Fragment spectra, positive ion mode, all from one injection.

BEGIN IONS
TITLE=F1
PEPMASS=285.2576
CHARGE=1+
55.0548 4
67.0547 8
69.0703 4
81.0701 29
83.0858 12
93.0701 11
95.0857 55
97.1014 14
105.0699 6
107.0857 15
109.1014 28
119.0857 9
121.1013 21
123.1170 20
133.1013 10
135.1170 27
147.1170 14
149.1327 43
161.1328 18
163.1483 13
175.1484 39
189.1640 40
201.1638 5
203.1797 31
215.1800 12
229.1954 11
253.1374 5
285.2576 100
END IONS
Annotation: Composition C21H33+; not identified further. It comes off at 4.1 min.
Chance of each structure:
- 30% pregnanediol, CC(O)C1CCC2C3CCC4CC(O)CCC4(C)C3CCC12C as [M+H-2H2O]+
- 6% C=C1CCC(=CC=C2CCCC3(C)C(C)CCC23)CC1C as [M+H]+
- 3% bolasterone m, CC1CC2CC(O)CCC2(C)C2CCC3(C)C(CCC3(C)O)C12 as [M+H-2H2O]+
- 61% something else
Peak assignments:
- 55.0548 C4H7+
- 67.0547 C5H7+
- 69.0703 C5H9+
- 81.0701 C6H9+
- 83.0858 C6H11+
- 93.0701 C7H9+
- 95.0857 C7H11+
- 97.1014 C7H13+
- 105.0699 C8H9+
- 107.0857 C8H11+
- 109.1014 C8H13+
- 119.0857 C9H11+
- 121.1013 C9H13+
- 123.1170 C9H15+
- 133.1013 C10H13+
- 135.1170 C10H15+
- 147.1170 C11H15+
- 149.1327 C11H17+
- 161.1328 C12H17+
- 163.1483 C12H19+
- 175.1484 C13H19+
- 189.1640 C14H21+
- 201.1638 C15H21+
- 203.1797 C15H23+
- 215.1800 C16H23+
- 229.1954 C17H25+
- 285.2576 precursor

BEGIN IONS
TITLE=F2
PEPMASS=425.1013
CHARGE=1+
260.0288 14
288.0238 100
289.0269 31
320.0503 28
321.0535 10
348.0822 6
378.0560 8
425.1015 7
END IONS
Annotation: No confident match or formula. It comes off at 4.2 min.

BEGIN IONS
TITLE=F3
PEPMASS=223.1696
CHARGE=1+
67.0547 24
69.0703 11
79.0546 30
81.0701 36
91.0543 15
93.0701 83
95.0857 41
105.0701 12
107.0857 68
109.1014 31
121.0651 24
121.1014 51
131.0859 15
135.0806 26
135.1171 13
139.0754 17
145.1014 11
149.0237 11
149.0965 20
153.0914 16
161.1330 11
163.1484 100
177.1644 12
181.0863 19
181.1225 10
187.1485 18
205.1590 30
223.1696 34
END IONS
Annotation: Composition C14H23O2+; not identified further. It comes off at 4.2 min.
Peak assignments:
- 67.0547 C5H7+
- 69.0703 C5H9+
- 79.0546 C6H7+
- 81.0701 C6H9+
- 91.0543 C7H7+
- 93.0701 C7H9+
- 95.0857 C7H11+
- 105.0701 C8H9+
- 107.0857 C8H11+
- 109.1014 C8H13+
- 121.0651 C8H9O+
- 121.1014 C9H13+
- 135.0806 C9H11O+
- 135.1171 C10H15+
- 139.0754 C8H11O2+
- 145.1014 C11H13+
- 149.0965 C10H13O+
- 153.0914 C9H13O2+
- 161.1330 C12H17+
- 163.1484 C12H19+
- 177.1644 C13H21+
- 181.1225 C11H17O2+
- 187.1485 C14H19+
- 205.1590 C14H21O+
- 223.1696 precursor

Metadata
Organism: Homo sapiens
MS platform: Q Exactive
Preparation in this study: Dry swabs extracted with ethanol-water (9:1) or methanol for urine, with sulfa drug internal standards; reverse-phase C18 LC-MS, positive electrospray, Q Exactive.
This injection: extract: methanol; material: urine; method: C18 positive ESI, Q Exactive; clinical group: healthy
Study: Amerindians UrbanizationGradient
